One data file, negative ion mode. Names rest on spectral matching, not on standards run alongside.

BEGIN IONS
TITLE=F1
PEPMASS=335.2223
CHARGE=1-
59.014 100 C2H3O2-
275.201 25
293.212 10 C18H29O3- loss of C2H2O
335.222 3 C20H31O4- (precursor)
276.206 3
69.919 2
END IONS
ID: Ion formula C20H31O4-; adduct and structure open. Energy setting: 27.5.

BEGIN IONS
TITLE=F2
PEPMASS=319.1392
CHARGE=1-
319.139 100 C14H23O8- (precursor)
157.087 64 C8H13O3-
59.014 40 C2H3O2-
71.014 20 C3H3O2-
111.081 19 C7H11O-
89.024 16 C3H5O3-
101.024 13 C4H5O3-
113.024 7 C5H5O3-
119.035 7 C4H7O4-
139.076 6 C8H11O2-
85.029 6 C4H5O2-
158.090 3
72.993 2
199.097 2
73.029 2
87.009 2
83.014 2
95.014 2
119.050 2
153.092 2
57.034 1
END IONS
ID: Ion C14H23O8-, likely [M-H]- of C14H24O8; structure open. Energy setting: 27.5.
Ranked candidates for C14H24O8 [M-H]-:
O=C(O)C(OC1OC(CO)C(O)C(O)C1O)C1CCCCC1 (in silico): 0.09
C=CCCCCC(OC1OC(CO)C(O)C(O)C1O)C(=O)O (in silico): 0.03
not listed: 0.88

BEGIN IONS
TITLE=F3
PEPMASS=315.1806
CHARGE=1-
71.014 100 C3H3O2-
101.024 59 C4H5O3-
59.014 55 C2H3O2-
85.029 45 C4H5O2-
113.024 43 C5H5O3-
161.045 27 C6H9O5-
73.029 27 C3H5O2-
89.024 23 C3H5O3-
99.009 14 C4H3O3-
83.014 12 C4H3O2-
119.035 8 C4H7O4-
95.014 8 C5H3O2-
55.019 7 C3H3O-
159.030 6 C6H7O5-
57.034 5 C3H5O-
72.993 4
87.009 3
58.006 3
97.029 2
END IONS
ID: Ion C16H27O6-, likely [M-H]- of C16H28O6; structure open. Energy setting: 27.5.
Ranked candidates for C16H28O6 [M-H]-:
CC1=CCC(C(C)(C)OC2OC(CO)C(O)C(O)C2O)CC1: 0.05
CC1(C)C2CCC1(C)C(OC1OC(CO)C(O)C(O)C1O)C2: 0.04
Perilloside C, C=C(C)C1CCC(COC2OC(CO)C(O)C(O)C2O)CC1: 0.04
Geranyl beta-D-glucopyranoside, CC(C)=CCCC(C)=CCOC1OC(CO)C(O)C(O)C1O: 0.04
not listed: 0.83

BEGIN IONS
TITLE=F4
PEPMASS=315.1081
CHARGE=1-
315.108 100 C14H19O8- (precursor)
59.014 82 C2H3O2-
135.045 81 C8H7O2-
71.014 44 C3H3O2-
89.024 43 C3H5O3-
153.056 42 C8H9O3-
123.045 31 C7H7O2-
101.024 29 C4H5O3-
119.035 21 C4H7O4-
113.024 18 C5H5O3-
85.029 9 C4H5O2-
108.021 6
153.020 5
133.051 5
152.011 4
72.993 3 C2HO3-
109.029 3
154.059 3
58.006 2
83.014 2 C4H3O2-
136.048 2
95.014 2 C5H3O2-
END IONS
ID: Neutral formula C14H20O8 ([M-H]-); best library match Hydroxytyrosol 1-O-glucoside, SMILES OCC1OC(OCCc2ccc(O)c(O)c2)C(O)C(O)C1O. Isomers are not excluded. (Organic oxygen compounds > Organooxygen compounds). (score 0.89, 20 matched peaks). Energy setting: 27.5.

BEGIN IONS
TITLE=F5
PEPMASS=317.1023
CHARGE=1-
59.014 100 C2H3O2-
93.034 38 C6H5O-
111.045 32 C6H7O2-
317.102 28 C17H17O6- (precursor)
137.024 23 C7H5O3-
275.092 22
153.056 21 C8H9O3-
135.045 19 C8H7O2-
109.029 13 C6H5O2-
125.061 13 C7H9O2-
179.035 10 C9H7O4-
107.050 8 C7H7O-
151.040 8 C8H7O3-
197.045 8 C9H9O5-
83.050 7 C5H7O-
81.035 6 C5H5O-
65.040 3
289.108 3
137.061 2
155.035 2
109.066 2
127.040 2
END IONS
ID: Ion C17H17O6-, likely [M-H]- of C17H18O6; structure open. Energy setting: 27.5.

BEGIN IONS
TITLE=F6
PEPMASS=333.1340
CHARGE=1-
111.009 100 C5H3O3-
181.050 62 C9H9O4-
99.045 60 C5H7O2-
67.019 35 C4H3O-
213.077 29 C10H13O5-
121.029 28 C7H5O2-
95.050 27 C6H7O-
69.034 19 C4H5O-
137.061 13 C8H9O2-
153.056 9 C8H9O3-
59.014 5 C2H3O2-
169.087 4 C9H13O3-
139.040 4
182.054 4
112.012 3
93.035 3
73.029 3
100.048 2
END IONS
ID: Ion C18H21O6-, likely [M-H]- of C18H22O6; structure open. Energy setting: 27.5.
Ranked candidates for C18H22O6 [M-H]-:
CC=C(C=O)C(CC(=O)OC)CC(=O)OCCc1ccc(O)cc1 (in silico): 0.15
not listed: 0.85

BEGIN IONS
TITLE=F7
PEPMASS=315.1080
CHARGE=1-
315.108 100 C14H19O8- (precursor)
59.014 88 C2H3O2-
135.045 77 C8H7O2-
153.056 55 C8H9O3-
123.045 44 C7H7O2-
71.014 43 C3H3O2-
89.024 42 C3H5O3-
101.024 27 C4H5O3-
119.035 21 C4H7O4-
113.024 15 C5H5O3-
85.029 10 C4H5O2-
136.049 4
58.006 4
72.993 4 C2HO3-
95.014 3 C5H3O2-
154.059 3
83.014 3 C4H3O2-
179.056 3 C6H11O6-
87.009 2 C3H3O3-
131.035 2 C5H7O4-
143.035 2 C6H7O4-
END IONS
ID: Hydroxytyrosol 1-O-glucoside, C14H20O8, [M-H]-, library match (level 2). SMILES OCC1OC(OCCc2ccc(O)c(O)c2)C(O)C(O)C1O Stereochemistry is not determined. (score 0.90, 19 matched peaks). Energy setting: 27.5.

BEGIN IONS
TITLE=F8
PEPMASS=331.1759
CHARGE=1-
161.045 100 C6H9O5-
71.014 95 C3H3O2-
331.176 88 C16H27O7- (precursor)
59.014 87 C2H3O2-
101.024 80 C4H5O3-
73.029 70 C3H5O2-
135.045 50 C8H7O2-
85.029 46 C4H5O2-
179.035 41 C9H7O4-
113.024 36 C5H5O3-
173.045 29 C7H9O5-
89.024 18 C3H5O3-
161.025 16 C9H5O3-
83.014 16 C4H3O2-
99.009 13 C4H3O3-
157.087 9 C8H13O3-
55.019 8 C3H3O-
159.030 8 C6H7O5-
133.029 8 C8H5O2-
93.034 7 C6H5O-
57.034 7 C3H5O-
87.009 6 C3H3O3-
END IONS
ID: Ion C16H27O7-, likely [M-H]- of C16H28O7; structure open. Class: Prenol lipids. Energy setting: 27.5.

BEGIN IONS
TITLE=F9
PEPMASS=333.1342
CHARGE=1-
111.009 100 C5H3O3-
99.045 61 C5H7O2-
181.050 56 C9H9O4-
67.019 36 C4H3O-
95.050 28 C6H7O-
213.077 28 C10H13O5-
121.029 26 C7H5O2-
69.034 24 C4H5O-
151.076 15 C9H11O2-
137.061 14 C8H9O2-
59.014 8 C2H3O2-
153.056 8 C8H9O3-
169.087 6 C9H13O3-
112.012 4
182.054 3
78.959 3
139.040 3
183.066 3
100.048 2
73.029 2
END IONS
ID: Ion C18H21O6-, likely [M-H]- of C18H22O6; structure open. Energy setting: 27.5.
Ranked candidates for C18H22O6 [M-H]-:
CC=C(C=O)C(CC(=O)OC)CC(=O)OCCc1ccc(O)cc1 (in silico): 0.15
not listed: 0.85

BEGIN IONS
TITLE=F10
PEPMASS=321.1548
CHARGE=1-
59.014 100 C2H3O2-
89.024 5 C3H5O3-
71.014 4
119.035 2
END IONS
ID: Ion C14H25O8-, likely [M-H]- of C14H26O8; structure open. Energy setting: 27.5.

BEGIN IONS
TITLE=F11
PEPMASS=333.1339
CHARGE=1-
111.009 100 C5H3O3-
99.045 63 C5H7O2-
181.050 63 C9H9O4-
213.076 32 C10H13O5-
67.019 31 C4H3O-
95.050 29 C6H7O-
121.029 26 C7H5O2-
69.034 21 C4H5O-
137.061 13 C8H9O2-
153.055 8 C8H9O3-
59.014 5 C2H3O2-
169.087 5 C9H13O3-
93.034 4
112.012 3
182.053 3
139.040 2
73.030 2
END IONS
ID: Ion C18H21O6-, likely [M-H]- of C18H22O6; structure open. Energy setting: 27.5.
Ranked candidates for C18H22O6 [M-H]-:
CC=C(C=O)C(CC(=O)OC)CC(=O)OCCc1ccc(O)cc1 (in silico): 0.15
not listed: 0.85

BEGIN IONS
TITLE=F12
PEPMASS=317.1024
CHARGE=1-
59.014 100 C2H3O2-
93.034 37 C6H5O-
111.045 33 C6H7O2-
317.102 27 C17H17O6- (precursor)
275.092 21
137.024 21 C7H5O3-
153.055 20 C8H9O3-
135.045 19 C8H7O2-
109.029 14 C6H5O2-
125.061 11 C7H9O2-
179.035 11 C9H7O4-
151.040 8 C8H7O3-
197.045 7 C9H9O5-
83.050 7 C5H7O-
107.050 7 C7H7O-
81.034 5 C5H5O-
65.039 3
127.040 3
155.035 3
123.045 2
257.081 2
END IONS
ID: Ion C17H17O6-, likely [M-H]- of C17H18O6; structure open. Energy setting: 27.5.

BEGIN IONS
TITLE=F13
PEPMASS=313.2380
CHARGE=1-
59.014 100 C2H3O2-
271.227 44
313.238 18 C18H33O4- (precursor)
253.217 6
272.232 5
END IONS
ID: Ion formula C18H33O4-; adduct and structure open. Energy setting: 27.5.

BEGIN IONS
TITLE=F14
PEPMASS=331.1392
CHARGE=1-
183.102 100 C10H15O3-
147.030 28 C5H7O5-
99.009 15 C4H3O3-
121.102 11 C9H13-
331.140 10 C15H23O8- (precursor)
71.014 8 C3H3O2-
101.024 6 C4H5O3-
184.105 6
165.092 3
89.024 3
END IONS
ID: Ion formula C15H23O8-; adduct and structure open. Energy setting: 27.5.

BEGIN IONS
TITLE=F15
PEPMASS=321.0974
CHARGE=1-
147.045 100 C9H7O2-
148.048 6
136.077 5
173.045 3
103.056 3
321.098 3 C16H17O7- (precursor)
59.014 2
93.034 2
155.035 2
END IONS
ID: Ion formula C16H17O7-; adduct and structure open. Class: Organooxygen compounds. Energy setting: 27.5.

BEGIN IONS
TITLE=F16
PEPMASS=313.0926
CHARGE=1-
151.040 100 C8H7O3-
313.093 10 C14H17O8- (precursor)
152.043 5
109.029 4
59.014 3
END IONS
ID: Ion C14H17O8-, likely [M-H]- of C14H18O8; structure open. Energy setting: 27.5.

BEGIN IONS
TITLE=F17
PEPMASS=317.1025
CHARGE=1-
59.014 100 C2H3O2-
93.034 37 C6H5O-
111.045 32 C6H7O2-
317.102 26 C17H17O6- (precursor)
137.024 20 C7H5O3-
153.056 20 C8H9O3-
135.045 19 C8H7O2-
275.092 19
109.029 14 C6H5O2-
125.061 12 C7H9O2-
179.035 10 C9H7O4-
107.050 8 C7H7O-
151.040 8 C8H7O3-
83.050 7 C5H7O-
197.045 7 C9H9O5-
81.034 5 C5H5O-
65.040 3
127.040 3
155.035 3
END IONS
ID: Ion C17H17O6-, likely [M-H]- of C17H18O6; structure open. Energy setting: 27.5.

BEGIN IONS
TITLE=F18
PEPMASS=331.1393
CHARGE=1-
331.139 100 C15H23O8- (precursor)
147.030 90 C5H7O5-
183.102 80 C10H15O3-
75.009 59 C2H3O3-
59.014 42 C2H3O2-
129.019 23 C5H5O4-
135.046 21 C8H7O2-
71.014 21 C3H3O2-
139.112 20 C9H15O-
57.034 19 C3H5O-
69.034 18 C4H5O-
179.035 17 C9H7O4-
85.029 16 C4H5O2-
72.993 13 C2HO3-
101.024 12 C4H5O3-
89.024 11 C3H5O3-
99.009 11 C4H3O3-
83.014 8 C4H3O2-
161.024 7 C9H5O3-
70.909 6
111.008 6 C5H3O3-
184.106 6
END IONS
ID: Ion formula C15H23O8-; adduct and structure open. Energy setting: 27.5.

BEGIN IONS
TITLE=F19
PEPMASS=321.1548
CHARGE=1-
321.155 100 C14H25O8- (precursor)
159.102 57 C8H15O3-
59.014 39 C2H3O2-
113.097 24 C7H13O-
71.014 18 C3H3O2-
89.024 17 C3H5O3-
101.024 13 C4H5O3-
113.024 6 C5H5O3-
119.035 6 C4H7O4-
141.092 5 C8H13O2-
173.045 4
85.029 4 C4H5O2-
160.106 3
201.113 2
155.107 2
83.014 2
87.009 2
93.035 2
95.014 2
143.108 2
73.029 1
58.006 1
END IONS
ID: Ion C14H25O8-, likely [M-H]- of C14H26O8; structure open. Class: Fatty Acyls. Energy setting: 27.5.
Ranked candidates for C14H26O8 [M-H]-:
CCCCCCC(OC1OC(CO)C(O)C(O)C1O)C(=O)O (in silico): 0.16
not listed: 0.84

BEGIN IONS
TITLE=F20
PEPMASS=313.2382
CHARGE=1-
313.238 100 C18H33O4- (precursor)
183.139 33 C11H19O2-
59.014 6 C2H3O2-
295.227 6
129.092 6 C7H13O2-
57.034 4 C3H5O-
151.040 3
253.092 3
139.004 2
184.142 2
193.012 2
163.001 2
95.014 1 C5H3O2-
251.202 1
99.081 1
71.014 1
111.008 1
225.166 1
121.030 1
83.050 1
109.066 1
111.081 1
END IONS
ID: Ion formula C18H33O4-; adduct and structure open. Class: Fatty Acyls. Energy setting: 27.5.

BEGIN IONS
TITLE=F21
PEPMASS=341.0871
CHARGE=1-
193.050 100 C10H9O4-
134.037 93 C8H6O2-•
117.035 9 C8H5O-
147.030 9 C5H7O5-
194.054 8
149.061 8 C9H9O2-
178.027 6
99.009 5 C4H3O3-
71.014 4
135.040 4
341.087 3 C15H17O9- (precursor)
165.040 2
101.024 2
89.040 2
END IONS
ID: Ion C15H17O9-, likely [M-H]- of C15H18O9; structure open. Class: Cinnamic acids and derivatives. Energy setting: 27.5.

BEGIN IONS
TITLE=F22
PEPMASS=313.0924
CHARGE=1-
151.040 100 C8H7O3-
107.050 84 C7H7O-
71.014 55 C3H3O2-
101.024 24 C4H5O3-
113.024 22 C5H5O3-
85.029 18 C4H5O2-
73.029 18 C3H5O2-
59.014 17 C2H3O2-
161.045 13 C6H9O5-
150.032 11 C8H6O3-•
123.045 10 C7H7O2-
89.024 10 C3H5O3-
106.042 9
133.051 9 C5H9O4-
131.035 8 C5H7O4-
153.056 7 C8H9O3-
99.009 6 C4H3O3-
83.014 5 C4H3O2-
119.035 5 C4H7O4-
95.014 5 C5H3O2-
159.030 5 C6H7O5-
87.009 4 C3H3O3-
END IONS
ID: Ion C14H17O8-, likely [M-H]- of C14H18O8; structure open. Class: Organooxygen compounds. Energy setting: 27.5.

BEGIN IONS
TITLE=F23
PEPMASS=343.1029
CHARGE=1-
135.045 100 C8H7O2-
161.024 95 C9H5O3-
179.035 81 C9H7O4-
343.103 66 C15H19O9- (precursor)
133.029 24 C8H5O2-
59.014 15 C2H3O2-
71.014 15 C3H3O2-
181.050 14 C9H9O4-
181.071 14 C6H13O6-
101.024 14 C4H5O3-
89.024 9 C3H5O3-
165.019 7 C8H5O4-
162.028 6
134.038 6
180.038 5
137.024 5 C7H5O3-
136.049 5
163.061 4 C6H11O5-
109.029 4
73.029 4
166.027 4
121.029 4
END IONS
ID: Ion C15H19O9-, likely [M-H]- of C15H20O9; structure open. Energy setting: 27.5.
Ranked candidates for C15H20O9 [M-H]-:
O=C(C=Cc1ccc(O)c(O)c1)OCC(O)C(O)C(O)C(O)CO (in silico): 0.19
not listed: 0.81

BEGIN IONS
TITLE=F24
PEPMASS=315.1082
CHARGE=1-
59.014 100 C2H3O2-
315.108 99 C14H19O8- (precursor)
135.045 84 C8H7O2-
89.024 50 C3H5O3-
71.014 48 C3H3O2-
101.024 28 C4H5O3-
119.035 25 C4H7O4-
113.024 16 C5H5O3-
85.029 10 C4H5O2-
95.014 4 C5H3O2-
83.014 4 C4H3O2-
179.056 4 C6H11O6-
58.006 4
153.055 3 C8H9O3-
72.993 3 C2HO3-
136.048 3
123.045 3 C7H7O2-
131.035 2 C5H7O4-
END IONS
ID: [M-H]- of Hydroxytyrosol 1-O-glucoside (C14H20O8); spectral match. OCC1OC(OCCc2ccc(O)c(O)c2)C(O)C(O)C1O No standard was run, so an isomer is possible. (Organic oxygen compounds > Organooxygen compounds). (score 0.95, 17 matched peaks). Energy setting: 27.5.

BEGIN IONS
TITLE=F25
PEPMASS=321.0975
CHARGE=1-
173.045 100 C7H9O5-
93.034 27 C6H5O-
147.045 19 C9H7O2-
137.024 5 C7H5O3-
67.019 5 C4H3O-
174.049 5
155.035 5 C7H7O4-
111.045 4 C6H7O2-
321.098 4 C16H17O7- (precursor)
71.014 3
END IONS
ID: Ion formula C16H17O7-; adduct and structure open. Class: Organooxygen compounds. Energy setting: 27.5.

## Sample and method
Organism listed for the study: Osmanthus fragrans
Acquired on: Q Exactive
Title: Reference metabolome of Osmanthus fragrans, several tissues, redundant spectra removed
